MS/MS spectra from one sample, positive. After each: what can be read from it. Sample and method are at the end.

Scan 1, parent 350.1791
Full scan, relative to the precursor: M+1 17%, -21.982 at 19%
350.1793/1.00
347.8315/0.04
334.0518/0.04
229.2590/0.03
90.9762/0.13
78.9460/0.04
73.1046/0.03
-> Unassigned. Retention time: 550 s. CE 35.

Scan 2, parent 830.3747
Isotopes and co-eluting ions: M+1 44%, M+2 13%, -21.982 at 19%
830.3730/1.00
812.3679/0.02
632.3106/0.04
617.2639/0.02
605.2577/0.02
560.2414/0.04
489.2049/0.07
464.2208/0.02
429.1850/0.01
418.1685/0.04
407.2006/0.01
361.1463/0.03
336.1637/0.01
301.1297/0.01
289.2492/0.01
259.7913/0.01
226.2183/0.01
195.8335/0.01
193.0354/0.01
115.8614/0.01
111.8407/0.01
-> Not annotated. Retention time: 547 s. CE 35.

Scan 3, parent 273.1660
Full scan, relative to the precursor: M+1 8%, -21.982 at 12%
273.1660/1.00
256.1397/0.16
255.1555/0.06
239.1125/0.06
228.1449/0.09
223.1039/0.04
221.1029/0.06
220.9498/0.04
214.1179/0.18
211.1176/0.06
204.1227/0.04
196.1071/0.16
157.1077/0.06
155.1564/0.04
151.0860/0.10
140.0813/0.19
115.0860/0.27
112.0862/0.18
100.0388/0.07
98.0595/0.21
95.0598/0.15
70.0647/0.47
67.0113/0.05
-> Ion C10H21N6O3+, likely [M+H]+ of C10H20N6O3; structure open. (p = 0.98). Retention time: 552 s. CE 35.
Peak formulas, by exact mass: 70.0647 C4H8N+; 95.0598 C5H7N2+ (loss of C5H14N4O3); 98.0595 C5H8NO+ (loss of C5H13N5O2); 100.0388 C4H6NO2+ (loss of C6H15N5O); 112.0862 C5H10N3+ (loss of C5H11N3O3); 115.0860 C5H11N2O+ (loss of C5H10N4O2); 140.0813 C6H10N3O+ (loss of C4H11N3O2); 151.0860 C8H11N2O+ (loss of C2H10N4O2); 157.1077 C6H13N4O+ (loss of C4H8N2O2); 196.1071 C9H14N3O2+ (loss of CH7N3O); 211.1176 C9H15N4O2+ (loss of CH6N2O); 214.1179 C9H16N3O3+ (loss of CH5N3); 228.1449 C9H18N5O2+ (loss of CH3NO); 255.1555 C10H19N6O2+ (loss of H2O); 256.1397 C10H18N5O3+ (loss of NH3); 273.1660 C10H21N6O3+ precursor

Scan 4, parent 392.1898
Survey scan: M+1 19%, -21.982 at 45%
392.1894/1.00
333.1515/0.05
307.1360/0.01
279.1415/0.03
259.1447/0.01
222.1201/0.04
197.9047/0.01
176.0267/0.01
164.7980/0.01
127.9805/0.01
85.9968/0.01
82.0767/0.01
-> No confident match or formula. Retention time: 551 s. CE 35.

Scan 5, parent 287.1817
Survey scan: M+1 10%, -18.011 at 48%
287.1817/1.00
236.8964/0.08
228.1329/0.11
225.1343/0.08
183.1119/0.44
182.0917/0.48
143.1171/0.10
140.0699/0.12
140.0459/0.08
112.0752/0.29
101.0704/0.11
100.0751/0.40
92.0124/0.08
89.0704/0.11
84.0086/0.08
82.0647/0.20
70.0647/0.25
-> Ion formula probably C11H23N6O3+. (p = 0.53). Retention time: 544 s. CE 35.
Peak formulas, by exact mass: 70.0647 C4H8N+; 82.0647 C5H8N+; 84.0086 C3H2NO2+; 89.0704 C3H9N2O+ (loss of C8H14N4O2); 100.0751 C5H10NO+ (loss of C6H13N5O2); 101.0704 C4H9N2O+ (loss of C7H14N4O2); 112.0752 C6H10NO+ (loss of C5H13N5O2); 140.0459 C7H8O3+•; 140.0699 C7H10NO2+ (loss of C4H13N5O); 143.1171 C7H15N2O+ (loss of C4H8N4O2); 182.0917 C8H12N3O2+ (loss of C3H11N3O); 183.1119 C9H15N2O2+ (loss of C2H8N4O); 225.1343 C10H17N4O2+ (loss of CH6N2O); 228.1329 C10H18N3O3+ (loss of CH5N3); 287.1817 C11H23N6O3+ precursor

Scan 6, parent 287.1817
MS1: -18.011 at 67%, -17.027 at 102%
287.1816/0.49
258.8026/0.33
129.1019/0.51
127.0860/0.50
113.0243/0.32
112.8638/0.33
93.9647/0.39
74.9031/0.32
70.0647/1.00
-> Composition C11H23N6O3+; not identified further. Another ion of the same compound would help confirm this. (p = 0.91). Retention time: 547 s. CE 35.
Peak formulas, by exact mass: 70.0647 C4H8N+; 127.0860 C6H11N2O+ (loss of C5H12N4O2); 129.1019 C6H13N2O+ (loss of C5H10N4O2); 287.1816 C11H23N6O3+ precursor

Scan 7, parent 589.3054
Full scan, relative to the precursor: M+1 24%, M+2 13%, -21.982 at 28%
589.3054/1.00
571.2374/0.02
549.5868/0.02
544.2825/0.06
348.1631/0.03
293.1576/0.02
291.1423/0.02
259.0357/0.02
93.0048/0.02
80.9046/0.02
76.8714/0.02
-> No annotation. Retention time: 545 s. CE 35.

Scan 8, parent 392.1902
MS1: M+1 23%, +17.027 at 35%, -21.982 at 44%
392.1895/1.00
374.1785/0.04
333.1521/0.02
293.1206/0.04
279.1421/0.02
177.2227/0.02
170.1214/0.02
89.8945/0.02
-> C17H30NO9+ fits the precursor and fragments; [M+H]+ of C17H29NO9. Structure not assigned. Retention time: 548 s. CE 35.
Peak formulas, by exact mass: 279.1421 C12H23O7+ (loss of C5H7NO2); 293.1206 C12H21O8+ (loss of C5H9NO); 333.1521 C15H25O8+ (loss of C2H5NO); 374.1785 C17H28NO8+ (loss of H2O); 392.1895 C17H30NO9+ precursor

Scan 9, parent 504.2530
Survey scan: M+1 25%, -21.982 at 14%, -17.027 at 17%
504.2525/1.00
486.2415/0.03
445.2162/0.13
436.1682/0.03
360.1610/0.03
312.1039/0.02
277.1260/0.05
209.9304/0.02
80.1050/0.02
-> Unassigned. Retention time: 552 s. CE 35.

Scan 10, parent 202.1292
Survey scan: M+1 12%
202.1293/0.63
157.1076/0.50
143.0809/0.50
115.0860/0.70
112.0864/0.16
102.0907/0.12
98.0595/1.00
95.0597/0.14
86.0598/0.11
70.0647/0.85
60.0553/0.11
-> Ion C7H16N5O2+, likely [M+H]+ of C7H15N5O2; structure open. (p = 0.98). Retention time: 552 s. CE 35.
Peak formulas, by exact mass: 70.0647 C4H8N+ (loss of C3H8N4O2); 86.0598 C4H8NO+ (loss of C3H8N4O); 95.0597 C5H7N2+ (loss of C2H9N3O2); 98.0595 C5H8NO+ (loss of C2H8N4O); 102.0907 C5H12NO+ (loss of C2H4N4O); 112.0864 C5H10N3+ (loss of C2H6N2O2); 115.0860 C5H11N2O+ (loss of C2H5N3O); 143.0809 C6H11N2O2+ (loss of CH5N3); 157.1076 C6H13N4O+ (loss of CH3NO); 202.1293 C7H16N5O2+ precursor
Ranked candidates for C7H15N5O2 [M+H]+: NC(N)=NCCCC(N)C(=O)NC=O (in silico), p=8%; 5-(diaminomethylideneamino)-2-formamidopentanamide, NC(=O)C(CCCN=C(N)N)NC=O (in silico), p=7%; 2-(diaminomethylideneamino)-5-formamidopentanamide, NC(=O)C(CCCNC=O)N=C(N)N, p=3%; not listed, p=82%

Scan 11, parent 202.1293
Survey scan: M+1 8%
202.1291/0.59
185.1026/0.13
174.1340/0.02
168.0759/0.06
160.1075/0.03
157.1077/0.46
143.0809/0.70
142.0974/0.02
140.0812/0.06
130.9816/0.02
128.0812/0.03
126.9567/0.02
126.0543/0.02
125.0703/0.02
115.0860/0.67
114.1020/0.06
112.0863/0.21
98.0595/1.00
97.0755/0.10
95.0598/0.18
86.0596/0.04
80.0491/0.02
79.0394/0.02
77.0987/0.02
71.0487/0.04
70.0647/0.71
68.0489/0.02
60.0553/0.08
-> Ion C7H16N5O2+, likely [M+H]+ of C7H15N5O2; structure open. (p = 0.99). Retention time: 546 s. CE 35.
Peak formulas, by exact mass: 70.0647 C4H8N+ (loss of C3H8N4O2); 71.0487 C4H7O+ (loss of C3H9N5O); 95.0598 C5H7N2+ (loss of C2H9N3O2); 97.0755 C5H9N2+ (loss of C2H7N3O2); 98.0595 C5H8NO+ (loss of C2H8N4O); 112.0863 C5H10N3+ (loss of C2H6N2O2); 114.1020 C5H12N3+ (loss of C2H4N2O2); 115.0860 C5H11N2O+ (loss of C2H5N3O); 140.0812 C6H10N3O+ (loss of CH6N2O); 143.0809 C6H11N2O2+ (loss of CH5N3); 157.1077 C6H13N4O+ (loss of CH3NO); 185.1026 C7H13N4O2+ (loss of NH3); 202.1291 C7H16N5O2+ precursor
Ranked candidates for C7H15N5O2 [M+H]+: NC(N)=NCCCC(N)C(=O)NC=O (in silico), p=8%; 5-(diaminomethylideneamino)-2-formamidopentanamide, NC(=O)C(CCCN=C(N)N)NC=O (in silico), p=7%; 2-(diaminomethylideneamino)-5-formamidopentanamide, NC(=O)C(CCCNC=O)N=C(N)N, p=3%; not listed, p=82%

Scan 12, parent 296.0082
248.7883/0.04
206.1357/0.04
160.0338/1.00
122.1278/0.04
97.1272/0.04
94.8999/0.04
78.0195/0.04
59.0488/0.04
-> Not annotated. Retention time: 550 s. CE 35.

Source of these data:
Organism: Homo sapiens
Mass spectrometer: Obitrap ID-X Tribrid
Study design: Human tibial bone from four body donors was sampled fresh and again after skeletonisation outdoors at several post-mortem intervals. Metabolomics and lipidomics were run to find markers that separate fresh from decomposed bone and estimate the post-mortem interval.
Decomposition stage: Fresh
Method: HILIC, positive ESI, metabolomics
Clinical group: deceased body donor
Material: tibial bone
Time: 2-10 days (fresh, pre-placement)
Study: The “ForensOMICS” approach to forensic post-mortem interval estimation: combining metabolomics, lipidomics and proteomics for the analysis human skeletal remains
